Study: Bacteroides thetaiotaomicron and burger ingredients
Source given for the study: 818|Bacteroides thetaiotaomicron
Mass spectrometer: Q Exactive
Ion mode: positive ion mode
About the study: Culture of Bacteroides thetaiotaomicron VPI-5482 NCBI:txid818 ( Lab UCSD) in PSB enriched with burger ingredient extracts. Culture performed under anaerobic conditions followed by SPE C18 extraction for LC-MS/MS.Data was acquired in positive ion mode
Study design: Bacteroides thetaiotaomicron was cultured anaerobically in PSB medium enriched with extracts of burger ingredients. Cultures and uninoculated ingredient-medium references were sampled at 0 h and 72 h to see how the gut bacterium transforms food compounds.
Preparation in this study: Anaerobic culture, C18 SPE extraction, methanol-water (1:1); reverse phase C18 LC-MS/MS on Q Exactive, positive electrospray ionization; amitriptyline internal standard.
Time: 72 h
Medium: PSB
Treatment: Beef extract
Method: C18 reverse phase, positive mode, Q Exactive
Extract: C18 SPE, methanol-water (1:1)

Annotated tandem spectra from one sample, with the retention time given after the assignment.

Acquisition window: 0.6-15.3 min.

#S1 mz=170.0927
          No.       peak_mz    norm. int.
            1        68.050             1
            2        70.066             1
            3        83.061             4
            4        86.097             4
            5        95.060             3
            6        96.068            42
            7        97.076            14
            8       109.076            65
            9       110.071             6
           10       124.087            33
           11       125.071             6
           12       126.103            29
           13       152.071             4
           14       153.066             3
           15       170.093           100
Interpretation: The ion is C7H12N3O2+. Likely class: Carboxylic acids and derivatives. May be an in-source fragment. Retention 1.1 min.
Peak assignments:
- 83.061 = C4H7N2+ loss of C3H5NO2
- 86.097 = C5H12N+ loss of C2N2O2
- 97.076 = C5H9N2+ loss of C2H3NO2
- 109.076 = C6H9N2+ loss of CH3NO2
- 110.071 = C5H8N3+ loss of C2H4O2
- 124.087 = C6H10N3+ loss of CH2O2
- 125.071 = C6H9N2O+ loss of CH3NO
- 126.103 = C6H12N3+ loss of CO2
- 153.066 = C7H9N2O2+ loss of NH3
- 170.093 = C7H12N3O2+ (precursor)

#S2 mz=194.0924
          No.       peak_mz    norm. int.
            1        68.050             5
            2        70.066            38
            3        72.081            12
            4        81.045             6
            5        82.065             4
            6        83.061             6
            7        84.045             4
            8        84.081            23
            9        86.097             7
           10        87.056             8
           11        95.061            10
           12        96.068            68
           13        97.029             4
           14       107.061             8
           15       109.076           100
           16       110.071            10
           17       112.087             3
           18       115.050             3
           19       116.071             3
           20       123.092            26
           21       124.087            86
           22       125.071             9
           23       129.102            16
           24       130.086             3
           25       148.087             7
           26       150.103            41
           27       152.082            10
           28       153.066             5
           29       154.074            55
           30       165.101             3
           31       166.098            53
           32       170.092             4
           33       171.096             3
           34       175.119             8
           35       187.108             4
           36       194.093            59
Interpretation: Ion formula probably C9H12N3O2+. Retention 1.1 min.
Peak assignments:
- 68.050 = C4H6N+
- 70.066 = C4H8N+
- 81.045 = C4H5N2+
- 82.065 = C5H8N+
- 83.061 = C4H7N2+
- 84.081 = C5H10N+
- 87.056 = C3H7N2O+
- 95.061 = C5H7N2+ loss of C4H5NO2
- 107.061 = C6H7N2+ loss of C3H5NO2
- 109.076 = C6H9N2+ loss of C3H3NO2
- 110.071 = C5H8N3+ loss of C4H4O2
- 123.092 = C7H11N2+ loss of C2HNO2
- 124.087 = C6H10N3+ loss of C3H2O2
- 125.071 = C6H9N2O+ loss of C3H3NO
- 148.087 = C8H10N3+ loss of CH2O2
- 150.103 = C8H12N3+ loss of CO2
- 152.082 = C7H10N3O+ loss of C2H2O
- 153.066 = C7H9N2O2+ loss of C2H3N
- 154.074 = C7H10N2O2+•
- 166.098 = C8H12N3O+ loss of CO
- 194.093 = C9H12N3O2+ (precursor)

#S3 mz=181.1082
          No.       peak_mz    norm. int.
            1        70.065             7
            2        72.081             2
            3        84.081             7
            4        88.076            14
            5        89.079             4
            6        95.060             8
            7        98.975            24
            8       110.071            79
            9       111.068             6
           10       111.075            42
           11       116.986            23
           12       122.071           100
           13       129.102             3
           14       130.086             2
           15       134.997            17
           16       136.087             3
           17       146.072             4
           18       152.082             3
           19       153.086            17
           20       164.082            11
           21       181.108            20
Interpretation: The ion is C8H13N4O+. May be an in-source fragment. Retention 1.1 min.
Peak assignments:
- 70.065 = C4H8N+
- 84.081 = C5H10N+ loss of C3H3N3O
- 88.076 = C4H10NO+ loss of C4H3N3
- 95.060 = C5H7N2+ loss of C3H6N2O
- 110.071 = C5H8N3+ loss of C3H5NO
- 122.071 = C6H8N3+ loss of C2H5NO
- 164.082 = C8H10N3O+ loss of NH3
- 181.108 = C8H13N4O+ (precursor)

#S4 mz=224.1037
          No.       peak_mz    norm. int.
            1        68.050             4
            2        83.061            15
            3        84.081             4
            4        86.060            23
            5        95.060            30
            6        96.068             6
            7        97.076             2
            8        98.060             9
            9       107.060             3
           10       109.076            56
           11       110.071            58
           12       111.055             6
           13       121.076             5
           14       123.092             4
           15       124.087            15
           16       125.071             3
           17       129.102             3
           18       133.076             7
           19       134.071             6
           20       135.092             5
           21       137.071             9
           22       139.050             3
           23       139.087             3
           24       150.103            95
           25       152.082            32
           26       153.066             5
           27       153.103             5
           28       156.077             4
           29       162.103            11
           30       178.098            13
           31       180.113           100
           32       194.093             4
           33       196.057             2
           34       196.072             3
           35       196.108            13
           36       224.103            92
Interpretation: The ion is C10H14N3O3+. Retention 1.0 min.
Peak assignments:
- 83.061 = C4H7N2+
- 86.060 = C4H8NO+
- 95.060 = C5H7N2+
- 98.060 = C5H8NO+
- 109.076 = C6H9N2+
- 110.071 = C5H8N3+
- 111.055 = C5H7N2O+
- 121.076 = C7H9N2+
- 124.087 = C6H10N3+
- 133.076 = C8H9N2+ loss of C2H5NO3
- 134.071 = C7H8N3+ loss of C3H6O3
- 135.092 = C8H11N2+ loss of C2H3NO3
- 137.071 = C7H9N2O+ loss of C3H5NO2
- 150.103 = C8H12N3+ loss of C2H2O3
- 152.082 = C7H10N3O+ loss of C3H4O2
- 153.066 = C7H9N2O2+ loss of C3H5NO
- 153.103 = C8H13N2O+ loss of C2HNO2
- 162.103 = C9H12N3+ loss of CH2O3
- 178.098 = C9H12N3O+ loss of CH2O2
- 180.113 = C9H14N3O+ loss of CO2
- 196.108 = C9H14N3O2+ loss of CO
- 224.103 = C10H14N3O3+ (precursor)

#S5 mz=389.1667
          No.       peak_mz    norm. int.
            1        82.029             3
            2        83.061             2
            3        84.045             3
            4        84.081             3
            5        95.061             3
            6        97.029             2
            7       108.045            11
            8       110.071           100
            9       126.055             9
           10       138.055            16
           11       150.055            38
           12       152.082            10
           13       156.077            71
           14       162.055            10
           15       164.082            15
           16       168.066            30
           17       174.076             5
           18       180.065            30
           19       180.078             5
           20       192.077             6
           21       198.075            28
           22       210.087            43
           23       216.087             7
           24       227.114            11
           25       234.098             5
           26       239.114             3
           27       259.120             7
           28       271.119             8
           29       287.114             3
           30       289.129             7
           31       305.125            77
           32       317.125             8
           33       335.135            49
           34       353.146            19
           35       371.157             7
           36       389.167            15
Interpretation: Ion C15H25N4O8+, likely [M+H]+ of C15H24N4O8; structure open. Likely class: Peptidomimetics. Retention 1.0 min.
Peak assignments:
- 108.045 = C6H6NO+
- 110.071 = C5H8N3+
- 126.055 = C6H8NO2+
- 138.055 = C7H8NO2+
- 150.055 = C8H8NO2+
- 152.082 = C7H10N3O+
- 156.077 = C6H10N3O2+
- 162.055 = C9H8NO2+
- 164.082 = C8H10N3O+
- 168.066 = C8H10NO3+
- 174.076 = C7H12NO4+
- 180.065 = C9H10NO3+
- 180.078 = C8H10N3O2+
- 192.077 = C9H10N3O2+
- 198.075 = C7H10N4O3+•
- 210.087 = C9H12N3O3+
- 216.087 = C9H14NO5+
- 227.114 = C9H15N4O3+
- 234.098 = C9H16NO6+
- 259.120 = C13H15N4O2+
- 305.125 = C14H17N4O4+ loss of CH8O4
- 335.135 = C15H19N4O5+ loss of 3 H2O
- 353.146 = C15H21N4O6+ loss of 2 H2O
- 371.157 = C15H23N4O7+ loss of H2O
- 389.167 = C15H25N4O8+ (precursor)
Possible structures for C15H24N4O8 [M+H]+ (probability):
- 0.17 O=C(CCNCC(=O)C(O)C(O)C(O)CO)NC(Cc1cnc[nH]1)C(=O)O (in silico)
- 0.03 O=C(CCNCC1(O)OC(CO)C(O)C1O)NC(Cc1cnc[nH]1)C(=O)O (in silico)
- 0.80 none of these

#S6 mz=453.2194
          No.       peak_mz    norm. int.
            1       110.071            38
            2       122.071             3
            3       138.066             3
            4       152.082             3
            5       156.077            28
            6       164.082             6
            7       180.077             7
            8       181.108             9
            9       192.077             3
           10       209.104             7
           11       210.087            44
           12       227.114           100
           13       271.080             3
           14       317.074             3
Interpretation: The ion is C18H29N8O6+. Likely class: Peptidomimetics. Retention 1.1 min.
Peak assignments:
- 110.071 = C5H8N3+
- 156.077 = C6H10N3O2+
- 164.082 = C8H10N3O+
- 180.077 = C8H10N3O2+
- 181.108 = C8H13N4O+
- 209.104 = C9H13N4O2+
- 210.087 = C9H12N3O3+
- 227.114 = C9H15N4O3+

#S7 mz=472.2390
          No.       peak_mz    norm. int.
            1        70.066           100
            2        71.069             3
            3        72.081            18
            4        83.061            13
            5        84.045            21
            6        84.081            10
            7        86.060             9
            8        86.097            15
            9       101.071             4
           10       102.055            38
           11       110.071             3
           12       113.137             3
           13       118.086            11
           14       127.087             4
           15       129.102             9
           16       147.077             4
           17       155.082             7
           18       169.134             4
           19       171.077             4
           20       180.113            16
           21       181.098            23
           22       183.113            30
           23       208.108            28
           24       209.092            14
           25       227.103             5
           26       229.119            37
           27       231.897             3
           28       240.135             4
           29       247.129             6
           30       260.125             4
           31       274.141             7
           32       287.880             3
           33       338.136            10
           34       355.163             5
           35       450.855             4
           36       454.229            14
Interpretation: Ion C20H34N5O8+, likely [M+H]+ of C20H33N5O8; structure open. Retention 1.9 min.
Peak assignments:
- 70.066 = C4H8N+
- 72.081 = C4H10N+
- 83.061 = C4H7N2+
- 84.045 = C4H6NO+
- 84.081 = C5H10N+
- 86.060 = C4H8NO+
- 86.097 = C5H12N+
- 102.055 = C4H8NO2+
- 118.086 = C5H12NO2+
- 127.087 = C6H11N2O+
- 129.102 = C6H13N2O+
- 147.077 = C5H11N2O3+
- 155.082 = C7H11N2O2+
- 171.077 = C7H11N2O3+
- 180.113 = C9H14N3O+
- 181.098 = C9H13N2O2+
- 183.113 = C9H15N2O2+
- 208.108 = C10H14N3O2+
- 209.092 = C10H13N2O3+
- 227.103 = C10H15N2O4+
- 229.119 = C10H17N2O4+
- 247.129 = C10H19N2O5+
- 260.125 = C10H18N3O5+
- 274.141 = C11H20N3O5+
- 454.229 = C20H32N5O7+ loss of H2O
Possible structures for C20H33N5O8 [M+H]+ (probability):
- 0.12 CC(C)C(NC(=O)C(CCC(=O)O)NC(=O)C1CCCN1C(=O)C(N)CCC(N)=O)C(=O)O (in silico)
- 0.88 none of these

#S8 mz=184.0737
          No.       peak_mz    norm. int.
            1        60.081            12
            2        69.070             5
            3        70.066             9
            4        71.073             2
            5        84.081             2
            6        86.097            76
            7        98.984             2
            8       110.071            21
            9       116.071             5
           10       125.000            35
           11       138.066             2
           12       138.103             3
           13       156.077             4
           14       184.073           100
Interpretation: Formula C5H15NO4P, ion [M]+. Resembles Phosphocholine (C[N+](C)(C)CCOP(=O)(O)O) but not peak for peak; possibly an isomer. Compound class: Organonitrogen compounds. Retention 1.1 min.
Peak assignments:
- 60.081 = C3H10N+
- 86.097 = C5H12N+ loss of H3PO4
- 98.984 = H4O4P+ loss of C5H11N
- 125.000 = C2H6O4P+ loss of C3H9N
- 184.073 = C5H15NO4P+ (precursor)

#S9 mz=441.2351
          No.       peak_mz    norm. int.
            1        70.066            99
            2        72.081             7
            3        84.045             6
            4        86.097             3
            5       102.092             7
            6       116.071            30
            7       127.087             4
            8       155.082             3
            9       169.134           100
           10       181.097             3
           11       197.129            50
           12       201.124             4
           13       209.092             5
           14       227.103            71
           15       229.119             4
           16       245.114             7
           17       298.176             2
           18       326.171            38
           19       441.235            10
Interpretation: Ion C20H33N4O7+, likely [M+H]+ of C20H32N4O7; structure open. Likely class: Polypeptides. Retention 2.0 min.
Peak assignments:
- 70.066 = C4H8N+
- 72.081 = C4H10N+
- 84.045 = C4H6NO+
- 102.092 = C5H12NO+
- 116.071 = C5H10NO2+
- 169.134 = C9H17N2O+
- 197.129 = C10H17N2O2+
- 201.124 = C9H17N2O3+
- 209.092 = C10H13N2O3+
- 227.103 = C10H15N2O4+
- 245.114 = C10H17N2O5+
- 326.171 = C15H24N3O5+
- 441.235 = C20H33N4O7+ (precursor)
Possible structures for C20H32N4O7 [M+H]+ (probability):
- 0.22 CC(C)C(NC(=O)C1CCCN1)C(=O)NC(CCC(=O)O)C(=O)N1CCCC1C(=O)O (in silico)
- 0.78 none of these

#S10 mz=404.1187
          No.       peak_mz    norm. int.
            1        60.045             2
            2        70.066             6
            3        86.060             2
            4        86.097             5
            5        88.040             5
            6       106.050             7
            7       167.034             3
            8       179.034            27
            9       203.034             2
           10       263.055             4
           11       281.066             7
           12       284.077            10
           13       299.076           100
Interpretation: The ion is C16H22NO11+. Retention 1.6 min.
Peak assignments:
- 70.066 = C4H8N+
- 86.097 = C5H12N+
- 88.040 = C3H6NO2+
- 106.050 = C3H8NO3+
- 179.034 = C9H7O4+
- 281.066 = C13H13O7+
- 284.077 = C12H14NO7+
- 299.076 = C13H15O8+

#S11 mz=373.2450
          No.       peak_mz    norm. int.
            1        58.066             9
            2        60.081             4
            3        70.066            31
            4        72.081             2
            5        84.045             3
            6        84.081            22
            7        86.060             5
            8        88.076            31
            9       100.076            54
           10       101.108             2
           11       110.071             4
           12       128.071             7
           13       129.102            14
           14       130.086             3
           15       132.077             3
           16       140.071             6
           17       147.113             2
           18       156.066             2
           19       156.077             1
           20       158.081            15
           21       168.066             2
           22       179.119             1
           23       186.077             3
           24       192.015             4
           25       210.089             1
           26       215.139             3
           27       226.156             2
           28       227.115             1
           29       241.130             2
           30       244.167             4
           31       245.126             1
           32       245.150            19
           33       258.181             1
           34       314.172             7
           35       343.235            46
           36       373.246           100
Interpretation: The ion is C17H33N4O5+. Retention 1.1 min.
Peak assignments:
- 58.066 = C3H8N+
- 60.081 = C3H10N+
- 70.066 = C4H8N+
- 84.045 = C4H6NO+
- 84.081 = C5H10N+
- 86.060 = C4H8NO+
- 88.076 = C4H10NO+
- 100.076 = C5H10NO+
- 110.071 = C5H8N3+
- 128.071 = C6H10NO2+
- 129.102 = C6H13N2O+
- 130.086 = C6H12NO2+
- 132.077 = C4H10N3O2+
- 140.071 = C7H10NO2+
- 147.113 = C6H15N2O2+
- 158.081 = C7H12NO3+
- 186.077 = C8H12NO4+
- 215.139 = C10H19N2O3+
- 245.150 = C11H21N2O4+
- 314.172 = C14H24N3O5+ loss of C3H9N
- 343.235 = C16H31N4O4+ loss of CH2O
- 373.246 = C17H33N4O5+ (precursor)
